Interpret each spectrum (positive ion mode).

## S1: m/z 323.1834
top (over 60%): 323.1818 [C18H27O5+ precursor]
high (25 to 60%): 291.2139 305.1730 [C18H25O4+ (H2O lost)]
mid (5 to 25%): 81.0694 [C6H9+] 93.0693 [C7H9+] 95.0850 [C7H11+] 107.0848 [C8H11+] 109.0642 [C7H9O+] 109.1006 [C8H13+] 113.0591 [C6H9O2+] 119.0849 [C9H11+] 121.1004 [C9H13+] 123.0797 [C8H11O+] 133.1004 [C10H13+] 135.0798 [C9H11O+] 137.0954 [C9H13O+] 161.0953 [C11H13O+] 245.1150 [C15H17O3+ (C3H10O2 lost)] 245.1522 [C16H21O2+ (C2H6O3 lost)] 259.1679 [C17H23O2+ (CH2O2 + H2O lost)] 287.1626 [C18H23O3+ (2 H2O lost)] 291.1575 [C17H23O4+ (CH4O lost)]
Interpretation: The ion is C18H27O5+. Confidence 0.98. Retention time: 7.3 min.

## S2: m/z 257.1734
top (over 60%): 225.1473 [C13H21O3+ (CH4O lost)]
mid (5 to 25%): 81.0695 [C6H9+] 85.0643 [C5H9O+] 95.0851 [C7H11+] 119.0849 [C9H11+] 121.1005 [C9H13+] 123.0798 [C8H11O+] 147.1161 [C11H15+] 165.1266 [C11H17O+ (C3H8O3 lost)] 175.1472 [C13H19+ (CH6O4 lost)] 183.1371 [C11H19O2+ (C3H6O2 lost)] 193.1577 [C13H21O+ (CH2O2 + H2O lost)] 197.1524 [C12H21O2+ (C2H4O2 lost)] 207.1372 [C13H19O2+ (CH6O2 lost)] 221.1523 [C14H21O2+ (2 H2O lost)]
low (up to 5%): 87.0436 [C4H7O2+] 93.0694 [C7H9+] 107.0849 [C8H11+] 109.1007 [C8H13+] 149.0954 161.1317 [C12H17+ (C2H8O4 lost)] 171.1158 [C13H15+ (CH10O4 lost)]
Interpretation: The ion is C14H25O4+. Confidence 1.00. Retention time: 7.3 min.

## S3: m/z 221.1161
top (over 60%): 179.1056 [C11H15O2+ (C2H2O lost)] 221.1155 [C13H17O3+ precursor]
high (25 to 60%): 161.0951 [C11H13O+ (C2H4O2 lost)]
mid (5 to 25%): 93.0693 [C7H9+] 97.0643 [C6H9O+] 105.0694 [C8H9+] 107.0849 [C8H11+] 113.0590 [C6H9O2+] 119.0848 [C9H11+] 121.1005 [C9H13+] 123.0798 [C8H11O+ (C5H6O2 lost)] 133.1004 [C10H13+ (C3H4O3 lost)] 147.0797 [C10H11O+ (C3H6O2 lost)] 147.1160 [C11H15+ (C2H2O3 lost)] 151.1109 [C10H15O+ (C3H2O2 lost)] 161.0588 [C10H9O2+ (C3H8O lost)] 161.1315 175.1108 [C12H15O+ (CH2O2 lost)] 175.1471 189.0899 [C12H13O2+ (CH4O lost)] 203.1053 [C13H15O2+ (H2O lost)] 203.1419
Interpretation: The ion is C13H17O3+. Confidence 1.00. Retention time: 7.4 min.

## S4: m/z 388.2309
top (over 60%): 289.1419 [C17H21O4+ (C2H13NO3 lost)]
high (25 to 60%): 321.1677 [C18H25O5+ (CH9NO2 lost)]
mid (5 to 25%): 95.0487 [C6H7O+] 95.0851 [C7H11+] 99.0436 [C5H7O2+] 111.0433 [C6H7O2+] 115.0384 [C5H7O3+] 121.0643 [C8H9O+] 129.0539 [C6H9O3+] 135.0796 [C9H11O+] 163.0744 [C10H11O2+] 167.0692 [C9H11O3+] 175.1107 [C12H15O+] 195.1007 [C11H15O3+] 229.1214 243.1369 [C16H19O2+] 247.1314 261.1471 [C16H21O3+] 271.1315 [C17H19O3+] 303.1576 [C18H23O4+ (CH11NO3 lost)] 307.1531 [C17H23O5+ (C2H11NO2 lost)] 335.1832 [C19H27O5+ (2 H2O + NH3 lost)]
Interpretation: Ion C19H34NO7+, likely [M+NH4]+ of C19H30O7; structure open. Confidence 0.98. Retention time: 7.4 min.

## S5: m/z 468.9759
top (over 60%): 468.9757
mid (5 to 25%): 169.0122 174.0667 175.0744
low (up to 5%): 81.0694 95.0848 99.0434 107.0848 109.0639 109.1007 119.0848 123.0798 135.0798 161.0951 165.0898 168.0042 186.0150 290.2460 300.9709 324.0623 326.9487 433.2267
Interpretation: Unassigned. Retention time: 7.4 min.

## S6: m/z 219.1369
top (over 60%): 163.0744 [C10H11O2+ (C4H8 lost)] 219.1366 [C14H19O2+ precursor]
high (25 to 60%): 121.0641 [C8H9O+ (C6H10O lost)]
mid (5 to 25%): 159.0796 [C11H11O+ (C3H8O lost)] 159.1160 [C12H15+ (C2H4O2 lost)] 173.1315 [C13H17+ (CH2O2 lost)] 201.1264 [C14H17O+ (H2O lost)]
low (up to 5%): 93.0694 107.0849 119.0848 123.0797 131.0849 135.0797 [C9H11O+ (C5H8O lost)] 137.0954 145.1005 [C11H13+ (C3H6O2 lost)] 161.0952 [C11H13O+ (C3H6O lost)] 164.0778 173.0952 177.0897 177.1264 191.1055 201.0897
Interpretation: The ion is C14H19O2+. Confidence 1.00. Retention time: 7.4 min.

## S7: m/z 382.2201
top (over 60%): 347.1834 [C20H27O5+ (H2O + NH3 lost)] 365.1942 [C20H29O6+ (NH3 lost)]
mid (5 to 25%): 81.0695 [C6H9+] 125.0590 [C7H9O2+] 139.0749 [C8H11O2+] 147.1159 [C11H15+] 193.1211 [C12H17O2+] 195.1371 [C12H19O2+] 217.1211 [C14H17O2+] 251.1994 [C16H27O2+] 255.1730 [C18H23O+] 273.1834 [C18H25O2+] 283.1676 [C19H23O2+ (CH9NO4 lost)] 291.1934 [C18H27O3+ (C2H5NO3 lost)] 301.1778 [C19H25O3+ (CH7NO3 lost)] 319.1889 [C19H27O4+ (CH5NO2 lost)] 329.1722 [C20H25O4+ (2 H2O + NH3 lost)] 333.1688 347.1479 365.1569 382.2225 [C20H32NO6+ precursor]
low (up to 5%): 109.0641 [C7H9O+]
Interpretation: Ion C20H32NO6+, likely [M+NH4]+ of C20H28O6; structure open. Confidence 0.99. Retention time: 7.4 min.

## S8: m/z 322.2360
top (over 60%): 322.2357 [C19H32NO3+ precursor]
mid (5 to 25%): 100.1115 [C6H14N+] 290.2097 [C18H28NO2+ (CH4O lost)] 304.2253 [C19H30NO2+ (H2O lost)]
low (up to 5%): 59.0492 [C3H7O+] 73.0344 81.0696 [C6H9+] 107.0848 [C8H11+] 109.1005 [C8H13+] 133.1004 [C10H13+] 147.1155 [C11H15+] 195.0901 245.1519 [C16H21O2+ (C3H11NO lost)] 259.1678 [C17H23O2+ (C2H9NO lost)] 272.1996 [C18H26NO+ (CH6O2 lost)] 287.1623 290.1393 290.1760 304.1573 304.1941 305.1367 305.1729
Interpretation: The ion is C19H32NO3+. Confidence 0.99. Retention time: 7.4 min.

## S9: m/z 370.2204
top (over 60%): 169.0852 [C9H13O3+] 335.1830 [C19H27O5+ (H2O + NH3 lost)] 353.1941 [C19H29O6+ (NH3 lost)]
high (25 to 60%): 81.0694 [C6H9+] 95.0851 [C7H11+] 101.0593 [C5H9O2+] 107.0851 [C8H11+] 109.0644 [C7H9O+] 109.1006 [C8H13+] 121.1005 [C9H13+] 123.0797 [C8H11O+] 135.1161 [C10H15+] 158.1168 [C8H16NO2+] 289.1781 [C18H25O3+ (CH7NO3 lost)] 303.1574 [C18H23O4+ (CH9NO2 lost)] 317.1730 [C19H25O4+ (2 H2O + NH3 lost)] 321.1680 [C18H25O5+ (CH7NO lost)] 352.2464 353.1565
mid (5 to 25%): 93.0694 [C7H9+] 275.1624 [C17H23O3+ (C2H9NO3 lost)] 335.1458
Interpretation: The ion is C19H32NO6+. Confidence 0.99. Retention time: 7.4 min.

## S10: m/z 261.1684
top (over 60%): 133.1005 [C10H13+] 179.1057 [C11H15O2+ (C2H10O3 lost)]
high (25 to 60%): 151.1109 [C10H15O+] 161.0952 [C11H13O+] 211.1316 [C12H19O3+ (CH6O2 lost)]
mid (5 to 25%): 71.9720 91.0537 [C7H7+] 107.0849 [C8H11+] 109.1006 [C8H13+] 119.0850 [C9H11+] 137.0954 [C9H13O+] 143.0848 [C11H11+] 183.1371 [C11H19O2+ (C2H6O3 lost)] 215.1265 [C11H19O4+ (C2H6O lost)] 229.1423 [C12H21O4+ (CH4O lost)]
low (up to 5%): 67.0541 [C5H7+] 81.0695 [C6H9+] 93.0693 [C7H9+] 105.0692 [C8H9+] 123.1161 [C9H15+] 197.1161 [C11H17O3+ (C2H8O2 lost)] 201.1263
Interpretation: Ion C13H25O5+, likely [M+H]+ of C13H24O5; structure open. Confidence 1.00. Retention time: 7.4 min.

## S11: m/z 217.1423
top (over 60%): 121.1005 [C9H13+ (C2H8O4 lost)] 139.1110 [C9H15O+ (C2H6O3 lost)]
high (25 to 60%): 217.1420 [C11H21O4+ precursor]
mid (5 to 25%): 67.0539 [C5H7+] 69.0695 [C5H9+] 79.0538 [C6H7+] 81.0694 [C6H9+] 83.0486 [C5H7O+] 93.0694 [C7H9+] 95.0850 [C7H11+] 97.0643 [C6H9O+] 97.1007 [C7H13+] 107.0849 [C8H11+] 111.1162 [C8H15+] 119.0850 [C9H11+ (C2H10O4 lost)] 131.0848 [C10H11+ (CH10O4 lost)] 149.0954 [C10H13O+ (CH8O3 lost)] 157.1003 171.1160 171.1371 [C10H19O2+ (CH2O2 lost)] 175.0745 189.1264
Interpretation: 10-Methoxy-10-oxodecanoic acid, C11H20O4, [M+H]+, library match (level 2). SMILES COC(=O)CCCCCCCCC(=O)O Shorthand FA 10:1;O2 methyl ester. Retention time: 7.4 min.

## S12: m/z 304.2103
top (over 60%): 173.1315 [C13H17+] 191.1420 [C13H19O+] 223.1679 [C14H23O2+ (CH7NO3 lost)]
high (25 to 60%): 209.1524 [C13H21O2+ (C2H9NO3 lost)]
mid (5 to 25%): 81.0694 [C6H9+] 95.0850 [C7H11+] 106.0857 107.0849 [C8H11+] 109.1006 [C8H13+] 125.0591 [C7H9O2+] 131.0849 [C10H11+] 139.0746 [C8H11O2+] 147.1158 [C11H15+] 149.1317 [C11H17+] 163.1470 [C12H19+] 175.1467 [C13H19+] 193.1577 [C13H21O+] 219.1366 [C14H19O2+ (CH11NO3 lost)] 237.1472 [C14H21O3+ (CH9NO2 lost)] 251.1628 [C15H23O3+ (2 H2O + NH3 lost)] 269.1734 [C15H25O4+ (H2O + NH3 lost)] 286.1792
Interpretation: Ion C15H30NO5+, likely [M+NH4]+ of C15H26O5; structure open. Confidence 0.99. Retention time: 7.5 min.

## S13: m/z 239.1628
top (over 60%): 221.1523 [C14H21O2+ (H2O lost)]
high (25 to 60%): 95.0850 [C7H11+] 239.1618 [C14H23O3+ precursor]
mid (5 to 25%): 81.0694 [C6H9+] 83.0850 [C6H11+] 93.0693 [C7H9+] 97.0643 [C6H9O+] 105.0693 [C8H9+] 107.0849 [C8H11+] 109.1006 [C8H13+] 119.0848 [C9H11+] 121.1004 [C9H13+] 123.0797 [C8H11O+] 133.1004 [C10H13+] 137.0954 [C9H13O+] 161.1315 [C12H17+ (C2H6O3 lost)] 175.1471 [C13H19+ (CH2O2 + H2O lost)] 179.1057 [C11H15O2+ (C3H8O lost)] 179.1418 [C12H19O+ (C2H4O2 lost)] 185.1315 [C14H17+ (3 H2O lost)] 193.1577 [C13H21O+ (CH2O2 lost)] 203.1420 [C14H19O+ (2 H2O lost)]
Interpretation: The ion is C14H23O3+. Confidence 1.00. Retention time: 7.5 min.

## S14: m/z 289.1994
top (over 60%): 221.1524 [C14H21O2+ (CH8O3 lost)]
high (25 to 60%): 113.0954 [C7H13O+] 193.1577 [C13H21O+ (C2H8O4 lost)]
mid (5 to 25%): 81.0694 [C6H9+] 85.1007 [C6H13+] 95.0850 [C7H11+] 99.0799 [C6H11O+] 101.0591 [C5H9O2+] 109.0642 [C7H9O+] 109.1005 [C8H13+] 111.0433 [C6H7O2+] 119.0849 [C9H11+] 129.0538 [C6H9O3+] 133.1005 [C10H13+] 137.0590 [C8H9O2+] 141.0904 [C8H13O2+] 177.1264 [C12H17O+] 229.1207 239.1630 [C14H23O3+ (CH6O2 lost)] 243.1364 253.1785 [C15H25O3+ (2 H2O lost)] 271.1675
Interpretation: Ion C15H29O5+, likely [M+H]+ of C15H28O5; structure open. Confidence 0.96. Retention time: 7.5 min.

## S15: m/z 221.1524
top (over 60%): 221.1520 [C14H21O2+ precursor]
high (25 to 60%): 95.0850 [C7H11+] 119.0848 [C9H11+] 123.0797 [C8H11O+ (C6H10O lost)] 137.0954 [C9H13O+ (C5H8O lost)] 175.1472 [C13H19+ (CH2O2 lost)] 185.1315 [C14H17+ (2 H2O lost)] 193.1576 [C13H21O+ (CO lost)] 203.1419 [C14H19O+ (H2O lost)]
mid (5 to 25%): 67.0540 [C5H7+] 81.0695 [C6H9+] 93.0694 [C7H9+] 105.0694 [C8H9+] 107.0849 [C8H11+] 109.1007 [C8H13+] 121.1005 [C9H13+] 133.1004 [C10H13+ (C4H8O2 lost)] 147.1160 [C11H15+ (C3H6O2 lost)] 161.0952 [C11H13O+ (C3H8O lost)] 161.1315 [C12H17+ (C2H4O2 lost)] 175.1111 [C12H15O+ (C2H6O lost)] 203.1057
Interpretation: The ion is C14H21O2+. Confidence 1.00. Possibly an in-source product of S13. Retention time: 7.5 min.

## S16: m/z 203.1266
top (over 60%): 83.0850 [C6H11+] 111.0798 [C7H11O+ (C3H8O3 lost)]
high (25 to 60%): 139.0746 [C8H11O2+ (C2H8O2 lost)] 157.0851 [C8H13O3+ (C2H6O lost)] 189.1110 [C9H17O4+ (CH2 lost)]
mid (5 to 25%): 55.0542 [C4H7+] 69.0695 [C5H9+] 143.1059 [C8H15O2+ (C2H4O2 lost)]
low (up to 5%): 79.0538 93.0693 [C7H9+] 95.0849 97.0642 105.0692 121.0640 125.0954 [C8H13O+ (C2H6O3 lost)] 129.0902 171.1006 175.1109 185.1315
Interpretation: The ion is C10H19O4+. May be an in-source fragment. Confidence 1.00. Retention time: 7.5 min.

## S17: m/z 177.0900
top (over 60%): 177.0899 [C11H13O2+ precursor]
high (25 to 60%): 107.0849 [C8H11+ (C3H2O2 lost)] 131.0848 [C10H11+ (CH2O2 lost)] 133.1004 [C10H13+ (CO2 lost)] 135.0797 [C9H11O+ (C2H2O lost)] 149.0953 [C10H13O+ (CO lost)] 159.0795 [C11H11O+ (H2O lost)]
mid (5 to 25%): 79.0537 [C6H7+ (C5H6O2 lost)] 91.0537 [C7H7+ (C4H6O2 lost)] 93.0694 [C7H9+ (C4H4O2 lost)] 105.0693 [C8H9+ (C3H4O2 lost)] 107.0485 [C7H7O+ (C4H6O lost)] 111.0433 [C6H7O2+ (C5H6 lost)] 117.0691 [C9H9+ (C2H4O2 lost)] 119.0484 [C8H7O+ (C3H6O lost)] 119.0846 [C9H11+ (C2H2O2 lost)] 121.0641 [C8H9O+ (C3H4O lost)] 121.1004 [C9H13+ (C2O2 lost)] 133.0637 [C9H9O+ (C2H4O lost)] 135.1159 149.0225 159.1158
Interpretation: The ion is C11H13O2+. Confidence 1.00. Retention time: 7.5 min.

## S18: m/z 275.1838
top (over 60%): 147.1160 [C11H15+] 193.1213 [C12H17O2+ (C2H10O3 lost)]
high (25 to 60%): 175.1107 [C12H15O+] 225.1471 [C13H21O3+ (CH6O2 lost)] 226.1505
mid (5 to 25%): 81.0695 [C6H9+] 91.0536 [C7H7+] 95.0850 [C7H11+] 105.0694 [C8H9+] 109.0641 [C7H9O+] 115.0383 [C5H7O3+] 115.0747 [C6H11O2+] 119.0850 [C9H11+] 133.1005 [C10H13+] 145.1001 [C11H13+] 151.1108 [C10H15O+] 152.1143 157.1002 [C12H13+] 165.1264 [C11H17O+] 208.1402 215.1054 257.1517
Interpretation: Ion C14H27O5+, likely [M+H]+ of C14H26O5; structure open. Confidence 0.95. Retention time: 7.5 min.

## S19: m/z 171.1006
top (over 60%): 83.0850 [C6H11+ (C3H4O3 lost)]
high (25 to 60%): 55.0542 [C4H7+] 69.0696 [C5H9+]
mid (5 to 25%): 93.0693 [C7H9+ (C2H6O3 lost)] 111.0798 [C7H11O+ (C2H4O2 lost)]
low (up to 5%): 55.0179 [C3H3O+] 67.0540 79.0538 95.0849 97.0642 121.0641 125.0954 139.0746 157.0849
Interpretation: The ion is C9H15O3+. Confidence 1.00. Retention time: 7.5 min.

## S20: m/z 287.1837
top (over 60%): 173.1315 [C13H17+] 191.1419 [C13H19O+ (C2H8O4 lost)]
high (25 to 60%): 81.0694 [C6H9+] 84.9592 95.0849 [C7H11+] 209.1524 [C13H21O2+ (C2H6O3 lost)] 223.1678 [C14H23O2+ (CH2O2 + H2O lost)]
mid (5 to 25%): 67.0539 [C5H7+] 93.0693 [C7H9+] 107.0849 [C8H11+] 109.1006 [C8H13+] 111.0434 [C6H7O2+] 131.0848 [C10H11+] 135.1160 [C10H15+] 147.1158 [C11H15+] 149.1317 [C11H17+] 153.0901 [C9H13O2+] 153.1265 [C10H17O+] 175.1471 [C13H19+] 215.0577 219.1367 [C14H19O2+ (CH8O3 lost)] 237.1470 [C14H21O3+ (CH6O2 lost)]
Interpretation: Ion C15H27O5+, likely [M+H]+ of C15H26O5; structure open. Confidence 0.98. Retention time: 7.5 min.

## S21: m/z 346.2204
top (over 60%): 129.0539 [C6H9O3+] 247.1314 [C15H19O3+ (C2H13NO3 lost)] 261.1469 [C16H21O3+ (CH11NO3 lost)] 279.1576 [C16H23O4+ (CH9NO2 lost)]
high (25 to 60%): 93.0692 [C7H9+] 101.0592 [C5H9O2+] 107.0848 [C8H11+] 111.0435 [C6H7O2+] 137.0953 [C9H13O+] 139.0746 [C8H11O2+] 143.0694 [C7H11O3+] 176.0731 194.0836 201.1261 [C14H17O+] 219.1372 [C14H19O2+] 229.1211 [C15H17O2+] 233.1523 [C15H21O2+] 251.1628 [C15H23O3+ (C2H9NO3 lost)] 293.1725 [C17H25O4+ (2 H2O + NH3 lost)] 297.1671 [C16H25O5+ (CH7NO lost)] 311.1833 [C17H27O5+ (H2O + NH3 lost)] 328.1914
Interpretation: Ion C17H32NO6+, likely [M+NH4]+ of C17H28O6; structure open. Confidence 0.97. Retention time: 7.5 min.

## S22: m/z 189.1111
top (over 60%): 83.0850 [C6H11+]
high (25 to 60%): 111.0798 [C7H11O+ (C2H6O3 lost)] 139.0746 [C8H11O2+ (CH6O2 lost)] 189.1110 [C9H17O4+ precursor]
mid (5 to 25%): 55.0542 [C4H7+] 69.0695 [C5H9+] 143.1059 [C8H15O2+ (CH2O2 lost)] 157.0850 [C8H13O3+ (CH4O lost)]
low (up to 5%): 55.0179 93.0693 95.0849 121.0641 125.0953 129.0902 161.0951 171.1006
Interpretation: The ion is C9H17O4+. May be an in-source fragment. Confidence 1.00. Retention time: 7.5 min.

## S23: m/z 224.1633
top (over 60%): 224.1632 [C13H22NO2+ precursor]
high (25 to 60%): 206.1529 [C13H20NO+ (H2O lost)]
mid (5 to 25%): 164.1060 [C10H14NO+ (C3H8O lost)]
low (up to 5%): 93.0694 95.0851 121.0643 136.0748 150.0903 152.1060 [C9H14NO+ (C4H8O lost)] 163.0982 165.0540 178.1215 [C11H16NO+ (C2H6O lost)] 180.1369
Interpretation: Ion C13H22NO2+, likely [M+H]+ of C13H21NO2; structure open. Confidence 0.84. Retention time: 7.6 min.

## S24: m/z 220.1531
top (over 60%): 189.1111 [C9H17O4+ (CH5N lost)]
high (25 to 60%): 83.0851 [C6H11+]
mid (5 to 25%): 111.0798 [C7H11O+] 139.0746 [C8H11O2+ (C2H11NO2 lost)] 143.1058 [C8H15O2+ (C2H7NO2 lost)] 157.0851 [C8H13O3+ (C2H9NO lost)] 161.0953 171.1008 [C9H15O3+ (CH7NO lost)] 203.1266 [C10H19O4+ (NH3 lost)]
low (up to 5%): 55.0543 69.0696 81.0695 93.0695 95.0849 133.1004 147.0796 165.0540 174.1351
Interpretation: Ion C10H22NO4+, likely [M+NH4]+ of C10H18O4; structure open. Confidence 0.98. Retention time: 7.6 min.
Candidates for C10H18O4 [M+NH4]+, with the chance of each: Dimethyl suberate, COC(=O)CCCCCCC(=O)OC: 43%; COC(=O)CCCCCCCC(=O)O: 4%; Sebacic acid, O=C(O)CCCCCCCCC(=O)O: 3%; none of these: 50%

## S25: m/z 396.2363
top (over 60%): 83.0487 [C5H7O+]
high (25 to 60%): 103.0748 [C5H11O2+] 165.0901 [C10H13O2+] 179.1422 [C12H19O+] 201.1107 [C10H17O4+] 396.2378 [C21H34NO6+ precursor]
mid (5 to 25%): 59.0491 [C3H7O+] 93.0695 [C7H9+] 95.0487 [C6H7O+] 95.0850 [C7H11+] 107.0849 [C8H11+] 115.0748 [C6H11O2+] 121.1004 [C9H13+] 123.0798 [C8H11O+] 139.1109 [C9H15O+] 143.0695 [C7H11O3+] 163.1107 [C11H15O+] 360.2180 361.1611 361.1991 [C21H29O5+ (H2O + NH3 lost)] 378.2247 [C21H32NO5+ (H2O lost)] 379.1687
Interpretation: The ion is C21H34NO6+. Confidence 1.00. Retention time: 7.6 min.

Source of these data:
Listed for the study as a whole: environmental samples, Synechococcus
Mass spectrometer: Q Exactive Plus
Preparation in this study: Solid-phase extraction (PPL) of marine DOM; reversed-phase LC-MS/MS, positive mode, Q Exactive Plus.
Sample: material: marine dissolved organic matter mixed with algal extract; method: positive mode MS2, Q Exactive Plus
Data set: DOM Inter-Laboratory-LCMS-2021-Lab030
MassIVE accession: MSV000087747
